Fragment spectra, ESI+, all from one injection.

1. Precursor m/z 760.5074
575.4990;100%
576.5015;30%
609.8982;27%
206.8893;24%
393.1488;20%
539.7167;20%
483.9956;19%
385.9449;17%
722.9299;16%
481.0089;16%
641.0265;16%
425.9740;16%
264.2333;15%
357.1015;14%
455.1965;14%
337.2756;13% C24H35N+•
463.8549;13%
185.0796;13%
710.7644;13%
533.8058;13%
488.1273;13%
507.0280;13%
592.7429;13%
706.9774;13%
719.4460;12%
344.8560;12%
587.0934;12%
638.9045;12%
Interpretation: Level 3: PS 34:2 | C40H74NO10P | [M+H]+. Elutes at 339 s.

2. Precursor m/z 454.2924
313.2737;100% C19H37O3+
353.2463;56% C17H38O5P+
314.2771;41%
276.8904;11%
413.2658;10% C19H42O7P+
354.2357;10%
435.1887;8%
257.1557;8%
294.3026;8%
341.1962;8%
298.1920;7%
315.2769;7%
275.2583;7% C16H35O3+
337.0054;6%
338.2045;6%
271.9378;6%
360.9970;6%
351.2298;6% C17H36O5P+
216.1413;6%
309.1861;6%
203.1451;6%
312.2526;6% C18H34NO3+
435.2763;5%
257.2401;5%
335.1844;5%
229.0628;5% C10H14O4P+
288.1474;5%
295.1636;5%
Interpretation: Fragments are those of a lysophosphatidylethanolamine. Mass fits LPE 16:0, C21H44NO7P, as [M+H]+. Elutes at 383 s.

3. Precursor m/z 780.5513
184.0746;100% C12H10NO+
711.0975;19%
766.2537;19%
584.6474;18%
654.2843;17%
633.1275;17%
594.2582;17%
777.4780;17%
305.1809;15%
184.1494;14%
692.9910;14%
328.0244;14%
561.4970;13%
542.3110;13%
464.2017;13%
424.7990;12%
595.8616;12%
722.4792;12%
184.1156;12%
715.1019;12%
721.5109;12%
513.1307;11%
740.1676;11%
519.4929;11% C38H63+
613.0146;11%
682.3328;11%
250.1022;11%
462.2036;11%
Interpretation: PC 36:5, C44H78NO8P, [M+H]+; phosphatidylcholine by its class-specific fragments. Elutes at 388 s.

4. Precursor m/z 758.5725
184.0726;100% C5H15NO4P+
575.5032;36% C37H67O4+
313.2661;18%
296.1158;14% C15H21O4P+•
713.3322;14%
234.1378;14%
184.1256;13%
348.1032;13%
701.3322;12%
577.5008;12%
637.2363;11%
536.2178;11%
626.0557;11%
185.0749;10%
510.2537;10%
432.1872;10%
566.9841;10%
652.2277;9%
678.2809;9%
492.2264;9%
637.2819;9%
483.2488;8%
742.4285;8%
644.0454;8%
218.2003;8%
378.0133;8%
516.0187;8%
531.2394;7%
Interpretation: phosphatidylcholine; PC 34:2; C42H80NO8P; [M+H]+. Elutes at 389 s.

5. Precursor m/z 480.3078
339.2884;100% C21H39O3+
340.2947;31%
308.2925;30%
283.8460;16%
353.2327;14%
335.3188;13%
307.1041;13%
333.0702;13%
302.9420;13%
309.0195;13%
478.2607;12%
462.1825;12%
198.0457;11%
301.2060;11%
231.1079;11%
328.9186;11%
477.2626;10%
439.2019;10%
190.0897;10%
265.2489;10%
303.1404;9%
194.8572;8%
309.2967;8%
419.2657;8%
380.3128;8%
234.8694;8%
309.2845;6%
351.1570;6% C15H28O7P+
Interpretation: LPE 18:1, C23H46NO7P, [M+H]+; lysophosphatidylethanolamine by its class-specific fragments. Elutes at 399 s.

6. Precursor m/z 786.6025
184.0721;100% C9H12O4+•
185.0791;16%
603.5299;12%
601.5191;11% C39H69O4+
784.4858;9%
647.2654;9%
521.4635;9%
366.2488;8%
544.3591;7%
784.1052;7%
453.0146;7%
687.1894;7%
513.1606;7%
573.1213;7%
477.2595;7% C23H42O8P+
498.5649;6%
666.5868;6%
347.1976;6% C17H32O5P+
599.5177;6% C36H72O4P+
327.2281;6% C15H36O5P+
313.2802;6%
509.3474;6%
320.2324;6%
521.1318;6%
651.3230;6%
621.1472;6%
624.8919;6%
712.7551;6%
Interpretation: phosphatidylcholine; PC 36:2; C44H84NO8P; [M+H]+. Elutes at 403 s.

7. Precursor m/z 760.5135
184.0749;100%
575.5023;99% C37H67O4+
576.5162;62%
337.2845;16%
737.1490;14%
313.2756;14% C22H35N+•
515.1721;14%
467.3180;13%
435.1717;12%
482.9150;12%
446.9264;12%
538.2426;12%
576.6160;11%
239.2441;11%
551.5914;11%
603.1165;11%
473.8679;11%
535.1394;11%
351.2843;11%
539.4791;10%
185.0711;10%
306.7615;10%
394.9141;9%
279.0842;9% C7H20O9P+
317.2097;9% C20H29O3+
567.1641;9%
592.9322;9%
543.1837;9%
Interpretation: PS 34:2, C40H74NO10P, [M+H]+; phosphatidylserine by its class-specific fragments. Elutes at 406 s.

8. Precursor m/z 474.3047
211.1322;100% C12H19O3+
229.1451;50% C15H19NO+•
193.1214;18% C12H17O2+
339.1830;16%
321.1765;8%
421.2524;6%
212.1343;5%
311.2178;5%
439.2697;4% C24H39O7+
329.2325;4%
343.0338;4%
413.1393;3%
300.1585;3%
Interpretation: Composition C24H44NO8+; not identified further. Confidence 0.98. Elutes at 409 s.

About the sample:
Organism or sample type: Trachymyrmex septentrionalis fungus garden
Instrument: maXis
Sample metadata: method: C18 reversed phase, ESI, maXis Q-TOF; material: fungus garden; extract: dichloromethane/methanol
Title: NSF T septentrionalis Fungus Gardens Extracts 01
